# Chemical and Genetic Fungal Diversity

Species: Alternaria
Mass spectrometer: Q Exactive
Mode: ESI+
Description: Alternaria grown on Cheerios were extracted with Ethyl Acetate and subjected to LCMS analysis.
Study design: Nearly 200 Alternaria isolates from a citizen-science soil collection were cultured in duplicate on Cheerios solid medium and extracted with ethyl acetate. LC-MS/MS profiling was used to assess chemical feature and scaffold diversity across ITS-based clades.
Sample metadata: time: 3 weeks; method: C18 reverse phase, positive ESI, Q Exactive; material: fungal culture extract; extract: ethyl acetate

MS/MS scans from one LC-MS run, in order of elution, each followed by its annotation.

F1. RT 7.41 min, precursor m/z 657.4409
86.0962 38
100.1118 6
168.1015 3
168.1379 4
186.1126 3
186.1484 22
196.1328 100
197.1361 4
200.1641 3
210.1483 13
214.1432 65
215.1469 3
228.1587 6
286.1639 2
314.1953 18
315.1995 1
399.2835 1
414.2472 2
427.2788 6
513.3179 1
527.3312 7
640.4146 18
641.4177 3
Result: Ion C33H61N4O9+, likely [M+NH4]+ of C33H57N3O9; structure open. Confidence 0.98.
Assigned peaks: m/z 86.0962 C5H12N+; m/z 100.1118 C6H14N+; m/z 186.1484 C10H20NO2+; m/z 196.1328 C11H18NO2+; m/z 210.1483 C12H20NO2+; m/z 214.1432 C11H20NO3+; m/z 228.1587 C12H22NO3+; m/z 314.1953 C16H28NO5+; m/z 427.2788 C22H39N2O6+; m/z 527.3312 C27H47N2O8+ (loss of C6H14N2O); m/z 640.4146 C33H58N3O9+ (loss of NH3)
Possible structures for C33H57N3O9 [M+NH4]+ (probability): Enniatin B, CC(C)C1OC(=O)C(C(C)C)N(C)C(=O)C(C(C)C)OC(=O)C(C(C)C)N(C)C(=O)C(C(C)C)OC(=O)C(C(C)C)N(C)C1=O, p=13%; CCC(C)C1C(=O)OC(C(C)C)C(=O)N(C)C(C(C)C)C(=O)OC(C(C)C)C(=O)N(C)C(CC)C(=O)OC(C(C)C)C(=O)N1C (in silico), p=4%; CCC(C)C1C(=O)OC(C(C)C)C(=O)N(C)C(C(C)CC)C(=O)OC(C(C)C)C(=O)N(C)C(C)C(=O)OC(C(C)C)C(=O)N1C, p=4%; something else, p=79%

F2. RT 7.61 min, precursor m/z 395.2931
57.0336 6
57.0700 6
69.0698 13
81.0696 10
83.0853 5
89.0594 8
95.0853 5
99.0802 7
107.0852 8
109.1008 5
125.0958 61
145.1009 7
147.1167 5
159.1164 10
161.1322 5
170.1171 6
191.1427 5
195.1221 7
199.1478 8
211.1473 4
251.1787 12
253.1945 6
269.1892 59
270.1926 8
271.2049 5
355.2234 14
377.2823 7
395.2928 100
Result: Precursor ion composition C27H39O2+; no structure assigned.
Assigned peaks: m/z 57.0336 C3H5O+; m/z 57.0700 C4H9+; m/z 69.0698 C5H9+; m/z 81.0696 C6H9+; m/z 83.0853 C6H11+; m/z 95.0853 C7H11+; m/z 99.0802 C6H11O+; m/z 107.0852 C8H11+; m/z 109.1008 C8H13+; m/z 125.0958 C8H13O+; m/z 145.1009 C11H13+; m/z 147.1167 C11H15+; m/z 159.1164 C12H15+; m/z 161.1322 C12H17+; m/z 191.1427 C13H19O+; m/z 199.1478 C15H19+ (loss of C12H20O2); m/z 211.1473 C16H19+ (loss of C11H20O2); m/z 251.1787 C19H23+ (loss of C8H16O2); m/z 253.1945 C19H25+ (loss of C8H14O2); m/z 269.1892 C19H25O+ (loss of C8H14O); m/z 271.2049 C19H27O+ (loss of C8H12O); m/z 377.2823 C27H37O+ (loss of H2O); m/z 395.2928 C27H39O2+ precursor

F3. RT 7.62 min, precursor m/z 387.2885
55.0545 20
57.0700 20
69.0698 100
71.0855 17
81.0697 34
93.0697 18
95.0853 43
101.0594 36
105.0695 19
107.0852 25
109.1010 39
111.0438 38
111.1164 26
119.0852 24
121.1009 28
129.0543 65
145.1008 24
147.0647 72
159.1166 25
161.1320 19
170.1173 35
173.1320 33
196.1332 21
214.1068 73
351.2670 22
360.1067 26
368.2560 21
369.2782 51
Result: Ion formula C25H39O3+; adduct and structure open. Confidence 0.94.
Assigned peaks: m/z 55.0545 C4H7+; m/z 57.0700 C4H9+; m/z 69.0698 C5H9+; m/z 71.0855 C5H11+; m/z 81.0697 C6H9+; m/z 93.0697 C7H9+; m/z 95.0853 C7H11+; m/z 101.0594 C5H9O2+; m/z 105.0695 C8H9+; m/z 107.0852 C8H11+; m/z 109.1010 C8H13+; m/z 111.0438 C6H7O2+; m/z 111.1164 C8H15+; m/z 119.0852 C9H11+; m/z 121.1009 C9H13+; m/z 129.0543 C6H9O3+; m/z 145.1008 C11H13+; m/z 159.1166 C12H15+; m/z 161.1320 C12H17+; m/z 173.1320 C13H17+; m/z 351.2670 C25H35O+ (loss of 2 H2O); m/z 369.2782 C25H37O2+ (loss of H2O)

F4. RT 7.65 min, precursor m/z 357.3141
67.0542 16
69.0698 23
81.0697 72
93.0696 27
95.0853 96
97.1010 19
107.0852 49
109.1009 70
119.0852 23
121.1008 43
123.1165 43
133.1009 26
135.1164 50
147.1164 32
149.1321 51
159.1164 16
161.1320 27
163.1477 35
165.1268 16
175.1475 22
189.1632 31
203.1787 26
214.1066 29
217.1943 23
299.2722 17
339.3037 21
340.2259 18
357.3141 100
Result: Ion formula C25H41O+; adduct and structure open. Confidence 0.99.
Assigned peaks: m/z 67.0542 C5H7+; m/z 69.0698 C5H9+; m/z 81.0697 C6H9+; m/z 93.0696 C7H9+; m/z 95.0853 C7H11+; m/z 97.1010 C7H13+; m/z 107.0852 C8H11+; m/z 109.1009 C8H13+; m/z 119.0852 C9H11+; m/z 121.1008 C9H13+; m/z 123.1165 C9H15+; m/z 133.1009 C10H13+; m/z 135.1164 C10H15+; m/z 147.1164 C11H15+; m/z 149.1321 C11H17+; m/z 159.1164 C12H15+ (loss of C13H26O); m/z 161.1320 C12H17+ (loss of C13H24O); m/z 163.1477 C12H19+ (loss of C13H22O); m/z 165.1268 C11H17O+ (loss of C14H24); m/z 175.1475 C13H19+ (loss of C12H22O); m/z 189.1632 C14H21+ (loss of C11H20O); m/z 203.1787 C15H23+ (loss of C10H18O); m/z 217.1943 C16H25+ (loss of C9H16O); m/z 299.2722 C22H35+ (loss of C3H6O); m/z 339.3037 C25H39+ (loss of H2O); m/z 357.3141 C25H41O+ precursor

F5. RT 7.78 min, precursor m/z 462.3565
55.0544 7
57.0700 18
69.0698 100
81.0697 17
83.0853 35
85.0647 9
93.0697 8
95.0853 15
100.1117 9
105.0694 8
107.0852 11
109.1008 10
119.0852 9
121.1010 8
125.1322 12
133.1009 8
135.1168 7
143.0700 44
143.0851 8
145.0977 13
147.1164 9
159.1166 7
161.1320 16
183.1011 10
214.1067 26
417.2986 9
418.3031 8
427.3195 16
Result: Ion formula C28H48NO4+; adduct and structure open. Confidence 1.00.
Assigned peaks: m/z 55.0544 C4H7+; m/z 57.0700 C4H9+; m/z 69.0698 C5H9+; m/z 81.0697 C6H9+; m/z 83.0853 C6H11+; m/z 85.0647 C5H9O+; m/z 93.0697 C7H9+; m/z 95.0853 C7H11+; m/z 105.0694 C8H9+; m/z 107.0852 C8H11+; m/z 109.1008 C8H13+; m/z 119.0852 C9H11+; m/z 121.1010 C9H13+; m/z 125.1322 C9H17+; m/z 133.1009 C10H13+; m/z 135.1168 C10H15+; m/z 143.0700 C7H11O3+; m/z 143.0851 C11H11+; m/z 147.1164 C11H15+; m/z 159.1166 C12H15+; m/z 161.1320 C12H17+; m/z 183.1011 C10H15O3+; m/z 214.1067 C10H16NO4+; m/z 417.2986 C26H41O4+ (loss of C2H7N); m/z 427.3195 C28H43O3+ (loss of H2O + NH3)

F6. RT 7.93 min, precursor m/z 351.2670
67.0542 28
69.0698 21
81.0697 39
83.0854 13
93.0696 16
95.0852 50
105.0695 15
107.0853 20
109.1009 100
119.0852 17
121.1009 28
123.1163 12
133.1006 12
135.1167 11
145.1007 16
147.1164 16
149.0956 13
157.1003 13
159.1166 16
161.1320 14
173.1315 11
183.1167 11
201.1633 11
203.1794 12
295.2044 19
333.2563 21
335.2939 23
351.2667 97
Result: Ion formula C25H35O+; adduct and structure open. Confidence 1.00.
Assigned peaks: m/z 67.0542 C5H7+; m/z 69.0698 C5H9+; m/z 81.0697 C6H9+; m/z 83.0854 C6H11+; m/z 93.0696 C7H9+; m/z 95.0852 C7H11+; m/z 105.0695 C8H9+; m/z 107.0853 C8H11+; m/z 109.1009 C8H13+; m/z 119.0852 C9H11+; m/z 121.1009 C9H13+; m/z 123.1163 C9H15+; m/z 133.1006 C10H13+; m/z 135.1167 C10H15+; m/z 145.1007 C11H13+; m/z 147.1164 C11H15+; m/z 149.0956 C10H13O+; m/z 157.1003 C12H13+ (loss of C13H22O); m/z 159.1166 C12H15+ (loss of C13H20O); m/z 161.1320 C12H17+ (loss of C13H18O); m/z 173.1315 C13H17+ (loss of C12H18O); m/z 183.1167 C14H15+ (loss of C11H20O); m/z 201.1633 C15H21+ (loss of C10H14O); m/z 203.1794 C15H23+ (loss of C10H12O); m/z 295.2044 C21H27O+ (loss of C4H8); m/z 333.2563 C25H33+ (loss of H2O); m/z 351.2667 C25H35O+ precursor

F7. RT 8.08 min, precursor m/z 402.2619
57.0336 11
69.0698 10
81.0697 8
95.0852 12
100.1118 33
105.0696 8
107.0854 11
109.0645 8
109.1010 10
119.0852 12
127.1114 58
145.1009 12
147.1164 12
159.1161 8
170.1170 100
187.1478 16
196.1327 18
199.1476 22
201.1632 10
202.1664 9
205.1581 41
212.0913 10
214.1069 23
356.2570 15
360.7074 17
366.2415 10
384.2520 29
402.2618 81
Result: Ion C24H36NO4+, likely [M+H]+ of C24H35NO4; structure open. Confidence 0.96.
Assigned peaks: m/z 57.0336 C3H5O+; m/z 69.0698 C5H9+; m/z 81.0697 C6H9+; m/z 95.0852 C7H11+; m/z 100.1118 C6H14N+; m/z 105.0696 C8H9+; m/z 107.0854 C8H11+; m/z 109.0645 C7H9O+; m/z 109.1010 C8H13+; m/z 119.0852 C9H11+; m/z 127.1114 C8H15O+; m/z 145.1009 C11H13+; m/z 147.1164 C11H15+; m/z 159.1161 C12H15+; m/z 170.1170 C9H16NO2+; m/z 187.1478 C14H19+; m/z 196.1327 C11H18NO2+; m/z 199.1476 C15H19+; m/z 201.1632 C15H21+; m/z 205.1581 C14H21O+ (loss of C10H15NO3); m/z 212.0913 C10H14NO4+ (loss of C14H22); m/z 214.1069 C10H16NO4+ (loss of C14H20); m/z 356.2570 C23H34NO2+ (loss of CH2O2); m/z 366.2415 C24H32NO2+ (loss of 2 H2O); m/z 384.2520 C24H34NO3+ (loss of H2O); m/z 402.2618 C24H36NO4+ precursor

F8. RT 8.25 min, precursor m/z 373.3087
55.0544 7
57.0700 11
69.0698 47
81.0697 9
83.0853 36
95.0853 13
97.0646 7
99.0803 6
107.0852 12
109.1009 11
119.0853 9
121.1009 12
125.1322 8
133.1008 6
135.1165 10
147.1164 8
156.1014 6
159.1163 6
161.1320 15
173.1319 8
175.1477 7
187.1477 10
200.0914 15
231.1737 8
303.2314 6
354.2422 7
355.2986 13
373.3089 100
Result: Ion formula C25H41O2+; adduct and structure open. Confidence 0.97.
Assigned peaks: m/z 55.0544 C4H7+; m/z 57.0700 C4H9+; m/z 69.0698 C5H9+; m/z 81.0697 C6H9+; m/z 83.0853 C6H11+; m/z 95.0853 C7H11+; m/z 97.0646 C6H9O+; m/z 99.0803 C6H11O+; m/z 107.0852 C8H11+; m/z 109.1009 C8H13+; m/z 119.0853 C9H11+; m/z 121.1009 C9H13+; m/z 125.1322 C9H17+; m/z 133.1008 C10H13+; m/z 135.1165 C10H15+; m/z 147.1164 C11H15+; m/z 159.1163 C12H15+; m/z 161.1320 C12H17+; m/z 173.1319 C13H17+; m/z 175.1477 C13H19+ (loss of C12H22O2); m/z 187.1477 C14H19+ (loss of C11H22O2); m/z 231.1737 C16H23O+ (loss of C9H18O); m/z 303.2314 C20H31O2+ (loss of C5H10); m/z 355.2986 C25H39O+ (loss of H2O); m/z 373.3089 C25H41O2+ precursor

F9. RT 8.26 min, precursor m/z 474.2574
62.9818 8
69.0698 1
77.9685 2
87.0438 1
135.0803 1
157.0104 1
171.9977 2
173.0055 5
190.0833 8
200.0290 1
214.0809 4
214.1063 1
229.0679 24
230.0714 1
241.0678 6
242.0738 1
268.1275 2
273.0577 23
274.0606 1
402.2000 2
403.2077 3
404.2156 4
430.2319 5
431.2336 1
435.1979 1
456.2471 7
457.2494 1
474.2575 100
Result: Unassigned.

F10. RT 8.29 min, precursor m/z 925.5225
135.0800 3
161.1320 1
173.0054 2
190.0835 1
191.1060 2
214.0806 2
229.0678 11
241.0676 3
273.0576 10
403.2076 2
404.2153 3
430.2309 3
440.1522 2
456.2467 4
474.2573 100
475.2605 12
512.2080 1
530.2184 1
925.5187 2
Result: Unassigned.

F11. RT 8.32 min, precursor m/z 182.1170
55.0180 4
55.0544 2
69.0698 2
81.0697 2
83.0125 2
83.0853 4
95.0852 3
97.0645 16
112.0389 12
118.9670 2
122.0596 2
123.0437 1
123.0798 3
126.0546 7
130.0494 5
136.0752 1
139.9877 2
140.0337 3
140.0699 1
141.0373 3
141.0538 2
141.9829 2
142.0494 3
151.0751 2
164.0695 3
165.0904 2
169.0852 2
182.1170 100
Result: Ion formula C10H16NO2+; adduct and structure open. Confidence 0.96.
Assigned peaks: m/z 55.0180 C3H3O+ (loss of C7H13NO); m/z 55.0544 C4H7+ (loss of C6H9NO2); m/z 69.0698 C5H9+ (loss of C5H7NO2); m/z 81.0697 C6H9+ (loss of C4H7NO2); m/z 83.0125 C4H3O2+ (loss of C6H13N); m/z 83.0853 C6H11+ (loss of C4H5NO2); m/z 95.0852 C7H11+ (loss of C3H5NO2); m/z 97.0645 C6H9O+ (loss of C4H7NO); m/z 112.0389 C5H6NO2+ (loss of C5H10); m/z 122.0596 C7H8NO+ (loss of C3H8O); m/z 123.0437 C7H7O2+ (loss of C3H9N); m/z 123.0798 C8H11O+ (loss of C2H5NO); m/z 126.0546 C6H8NO2+ (loss of C4H8); m/z 136.0752 C8H10NO+ (loss of C2H6O); m/z 140.0699 C7H10NO2+ (loss of C3H6); m/z 151.0751 C9H11O2+ (loss of CH5N); m/z 165.0904 C10H13O2+ (loss of NH3); m/z 182.1170 C10H16NO2+ precursor

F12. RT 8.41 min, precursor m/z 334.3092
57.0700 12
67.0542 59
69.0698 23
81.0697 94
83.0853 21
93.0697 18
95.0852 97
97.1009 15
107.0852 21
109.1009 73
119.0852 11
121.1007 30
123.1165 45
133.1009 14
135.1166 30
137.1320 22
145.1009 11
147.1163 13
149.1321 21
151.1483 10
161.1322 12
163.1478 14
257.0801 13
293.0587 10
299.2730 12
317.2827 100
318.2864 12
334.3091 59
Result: Ion formula C22H40NO+; adduct and structure open. Confidence 1.00.
Assigned peaks: m/z 57.0700 C4H9+; m/z 67.0542 C5H7+; m/z 69.0698 C5H9+; m/z 81.0697 C6H9+; m/z 83.0853 C6H11+; m/z 93.0697 C7H9+; m/z 95.0852 C7H11+; m/z 97.1009 C7H13+; m/z 107.0852 C8H11+; m/z 109.1009 C8H13+; m/z 119.0852 C9H11+; m/z 121.1007 C9H13+; m/z 123.1165 C9H15+; m/z 133.1009 C10H13+; m/z 135.1166 C10H15+ (loss of C12H25NO); m/z 137.1320 C10H17+ (loss of C12H23NO); m/z 145.1009 C11H13+ (loss of C11H27NO); m/z 147.1163 C11H15+ (loss of C11H25NO); m/z 149.1321 C11H17+ (loss of C11H23NO); m/z 151.1483 C11H19+ (loss of C11H21NO); m/z 161.1322 C12H17+ (loss of C10H23NO); m/z 163.1478 C12H19+ (loss of C10H21NO); m/z 299.2730 C22H35+ (loss of H2O + NH3); m/z 317.2827 C22H37O+ (loss of NH3); m/z 334.3091 C22H40NO+ precursor
